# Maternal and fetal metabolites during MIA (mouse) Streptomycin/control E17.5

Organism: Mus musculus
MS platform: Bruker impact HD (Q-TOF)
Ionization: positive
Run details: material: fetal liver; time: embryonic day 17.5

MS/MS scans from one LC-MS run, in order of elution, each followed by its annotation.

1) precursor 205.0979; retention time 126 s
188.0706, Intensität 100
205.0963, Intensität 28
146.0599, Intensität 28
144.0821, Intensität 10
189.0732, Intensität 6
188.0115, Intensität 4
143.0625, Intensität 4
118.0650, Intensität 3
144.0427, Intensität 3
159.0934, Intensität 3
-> Putatively Tryptophan (C11H12N2O2, [M+H]+): NC(Cc1c[nH]c2ccccc12)C(=O)O Alternative with the same formula: O=C(O)CNCc1c[nH]c2ccccc12.
Assigned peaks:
205.0963 = C11H13N2O2+ (precursor)
188.0706 = C11H10NO2+ loss of NH3
146.0599 = C9H8NO+ loss of C2H5NO
144.0821 = C10H10N+ loss of CH3NO2
118.0650 = C8H8N+ loss of C3H5NO2

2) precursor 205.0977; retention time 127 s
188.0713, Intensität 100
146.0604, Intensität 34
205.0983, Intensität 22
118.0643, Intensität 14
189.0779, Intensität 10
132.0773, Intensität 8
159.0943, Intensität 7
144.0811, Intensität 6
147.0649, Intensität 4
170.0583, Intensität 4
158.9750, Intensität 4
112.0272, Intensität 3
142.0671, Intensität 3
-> Neutral formula C11H12N2O2 ([M+H]+); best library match Tryptophan, SMILES NC(Cc1c[nH]c2ccccc12)C(=O)O. The spectrum does not separate it from O=C(O)CNCc1c[nH]c2ccccc12.
Assigned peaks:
205.0983 = C11H13N2O2+ (precursor)
188.0713 = C11H10NO2+ loss of NH3
146.0604 = C9H8NO+ loss of C2H5NO
144.0811 = C10H10N+ loss of CH3NO2
118.0643 = C8H8N+ loss of C3H5NO2

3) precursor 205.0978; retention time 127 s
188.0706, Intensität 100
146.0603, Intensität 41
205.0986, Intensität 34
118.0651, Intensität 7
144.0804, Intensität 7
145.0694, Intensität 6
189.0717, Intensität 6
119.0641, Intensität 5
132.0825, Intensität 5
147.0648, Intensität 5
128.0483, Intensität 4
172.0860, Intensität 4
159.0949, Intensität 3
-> Level 2: Tryptophan | C11H12N2O2 | [M+H]+ | NC(Cc1c[nH]c2ccccc12)C(=O)O The isomer O=C(O)CNCc1c[nH]c2ccccc12 fits about as well.
Assigned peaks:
205.0986 = C11H13N2O2+ (precursor)
188.0706 = C11H10NO2+ loss of NH3
146.0603 = C9H8NO+ loss of C2H5NO
144.0804 = C10H10N+ loss of CH3NO2
118.0651 = C8H8N+ loss of C3H5NO2

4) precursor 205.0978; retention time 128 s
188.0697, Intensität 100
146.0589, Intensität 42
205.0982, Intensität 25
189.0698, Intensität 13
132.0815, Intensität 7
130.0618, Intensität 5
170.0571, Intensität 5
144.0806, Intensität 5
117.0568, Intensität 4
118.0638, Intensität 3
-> Putatively Tryptophan (C11H12N2O2, [M+H]+): NC(Cc1c[nH]c2ccccc12)C(=O)O Alternative with the same formula: O=C(O)CNCc1c[nH]c2ccccc12.
Assigned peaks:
205.0982 = C11H13N2O2+ (precursor)
188.0697 = C11H10NO2+ loss of NH3
146.0589 = C9H8NO+ loss of C2H5NO
144.0806 = C10H10N+ loss of CH3NO2

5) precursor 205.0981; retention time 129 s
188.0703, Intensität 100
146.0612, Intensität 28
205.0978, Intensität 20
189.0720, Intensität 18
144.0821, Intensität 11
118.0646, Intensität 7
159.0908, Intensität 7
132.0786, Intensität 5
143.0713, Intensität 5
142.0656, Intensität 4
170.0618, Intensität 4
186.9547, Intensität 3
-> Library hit: Tryptophan; C11H12N2O2; [M+H]+; NC(Cc1c[nH]c2ccccc12)C(=O)O. Ambiguous: O=C(O)CNCc1c[nH]c2ccccc12 fits too.
Assigned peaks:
205.0978 = C11H13N2O2+ (precursor)
188.0703 = C11H10NO2+ loss of NH3
159.0908 = C10H11N2+ loss of CH2O2
146.0612 = C9H8NO+ loss of C2H5NO
142.0656 = C10H8N+ loss of CH5NO2
118.0646 = C8H8N+ loss of C3H5NO2

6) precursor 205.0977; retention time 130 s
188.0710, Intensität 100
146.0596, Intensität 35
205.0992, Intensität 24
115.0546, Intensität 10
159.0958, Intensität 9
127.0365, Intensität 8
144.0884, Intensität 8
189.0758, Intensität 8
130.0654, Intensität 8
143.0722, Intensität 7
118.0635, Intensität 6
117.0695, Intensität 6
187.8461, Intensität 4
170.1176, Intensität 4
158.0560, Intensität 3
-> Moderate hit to Tryptophan, C(c1c[nH]c2ccccc12)C(N)C(=O)O; C11H12N2O2 as [M+H]+. The formula is firmer than the structure. Could also be O=C(O)CNCc1c[nH]c2ccccc12.
Assigned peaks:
205.0992 = C11H13N2O2+ (precursor)
188.0710 = C11H10NO2+ loss of NH3
146.0596 = C9H8NO+ loss of C2H5NO

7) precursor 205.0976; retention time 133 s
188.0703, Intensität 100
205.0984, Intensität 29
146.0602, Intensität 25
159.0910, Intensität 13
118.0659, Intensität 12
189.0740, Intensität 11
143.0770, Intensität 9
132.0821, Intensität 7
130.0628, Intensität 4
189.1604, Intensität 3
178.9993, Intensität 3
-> [M+H]+, C11H12N2O2, NC(Cc1c[nH]c2ccccc12)C(=O)O, Tryptophan [level 2] Ambiguous: O=C(O)CNCc1c[nH]c2ccccc12 fits too.
Assigned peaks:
205.0984 = C11H13N2O2+ (precursor)
188.0703 = C11H10NO2+ loss of NH3
159.0910 = C10H11N2+ loss of CH2O2
146.0602 = C9H8NO+ loss of C2H5NO
118.0659 = C8H8N+ loss of C3H5NO2

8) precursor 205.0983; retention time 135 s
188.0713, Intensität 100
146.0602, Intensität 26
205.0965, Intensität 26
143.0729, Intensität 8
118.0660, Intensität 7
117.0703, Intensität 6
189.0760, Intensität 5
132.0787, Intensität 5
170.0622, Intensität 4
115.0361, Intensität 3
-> Tryptophan, C11H12N2O2, [M+H]+, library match (level 2). SMILES NC(Cc1c[nH]c2ccccc12)C(=O)O Could also be O=C(O)CNCc1c[nH]c2ccccc12.
Assigned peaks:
205.0965 = C11H13N2O2+ (precursor)
188.0713 = C11H10NO2+ loss of NH3
146.0602 = C9H8NO+ loss of C2H5NO
118.0660 = C8H8N+ loss of C3H5NO2

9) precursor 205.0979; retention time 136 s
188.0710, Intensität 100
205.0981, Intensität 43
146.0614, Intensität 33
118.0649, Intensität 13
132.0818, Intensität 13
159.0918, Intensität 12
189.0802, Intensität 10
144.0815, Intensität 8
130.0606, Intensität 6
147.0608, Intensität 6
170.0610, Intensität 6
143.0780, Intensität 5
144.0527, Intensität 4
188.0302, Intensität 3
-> [M+H]+, C11H12N2O2, C(c1c[nH]c2ccccc12)C(N)C(=O)O, Tryptophan [level 2] Ambiguous: O=C(O)CNCc1c[nH]c2ccccc12 fits too.
Assigned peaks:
205.0981 = C11H13N2O2+ (precursor)
188.0710 = C11H10NO2+ loss of NH3
170.0610 = C11H8NO+ loss of H2O + NH3
159.0918 = C10H11N2+ loss of CH2O2
144.0815 = C10H10N+ loss of CH3NO2
132.0818 = C9H10N+ loss of C2H3NO2
118.0649 = C8H8N+ loss of C3H5NO2

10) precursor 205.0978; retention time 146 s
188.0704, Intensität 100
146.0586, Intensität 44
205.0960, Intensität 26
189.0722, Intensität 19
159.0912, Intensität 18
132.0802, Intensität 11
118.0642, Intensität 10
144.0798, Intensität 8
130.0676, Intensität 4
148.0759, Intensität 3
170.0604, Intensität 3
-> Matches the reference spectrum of Tryptophan. Formula C11H12N2O2, ion [M+H]+, structure NC(Cc1c[nH]c2ccccc12)C(=O)O. The isomer O=C(O)CNCc1c[nH]c2ccccc12 fits about as well.
Assigned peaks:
205.0960 = C11H13N2O2+ (precursor)
188.0704 = C11H10NO2+ loss of NH3
170.0604 = C11H8NO+ loss of H2O + NH3
159.0912 = C10H11N2+ loss of CH2O2
144.0798 = C10H10N+ loss of CH3NO2
132.0802 = C9H10N+ loss of C2H3NO2
118.0642 = C8H8N+ loss of C3H5NO2

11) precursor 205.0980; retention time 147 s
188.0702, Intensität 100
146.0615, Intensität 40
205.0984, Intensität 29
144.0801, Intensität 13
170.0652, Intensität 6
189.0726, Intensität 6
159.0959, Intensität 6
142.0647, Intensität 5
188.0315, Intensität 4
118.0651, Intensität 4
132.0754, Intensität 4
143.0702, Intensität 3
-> [M+H]+ of Tryptophan (C11H12N2O2); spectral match. c1ccc2c(CC(N)C(=O)O)c[nH]c2c1 Could also be O=C(O)CNCc1c[nH]c2ccccc12.
Assigned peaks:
205.0984 = C11H13N2O2+ (precursor)
188.0702 = C11H10NO2+ loss of NH3
144.0801 = C10H10N+ loss of CH3NO2
142.0647 = C10H8N+ loss of CH5NO2
118.0651 = C8H8N+ loss of C3H5NO2

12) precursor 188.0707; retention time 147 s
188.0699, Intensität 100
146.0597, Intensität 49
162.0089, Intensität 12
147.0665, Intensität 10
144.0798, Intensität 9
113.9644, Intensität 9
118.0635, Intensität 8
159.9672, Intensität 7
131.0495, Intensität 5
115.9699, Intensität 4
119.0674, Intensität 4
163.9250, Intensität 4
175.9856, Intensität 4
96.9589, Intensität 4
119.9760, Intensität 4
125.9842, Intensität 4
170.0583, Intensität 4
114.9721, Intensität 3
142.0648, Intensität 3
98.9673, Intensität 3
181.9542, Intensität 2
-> Composition C11H10NO2+; not identified further.
Assigned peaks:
188.0699 = C11H10NO2+ (precursor)
146.0597 = C9H8NO+ loss of C2H2O
144.0798 = C10H10N+ loss of CO2
142.0648 = C10H8N+ loss of CH2O2
131.0495 = C9H7O+ loss of C2H3NO
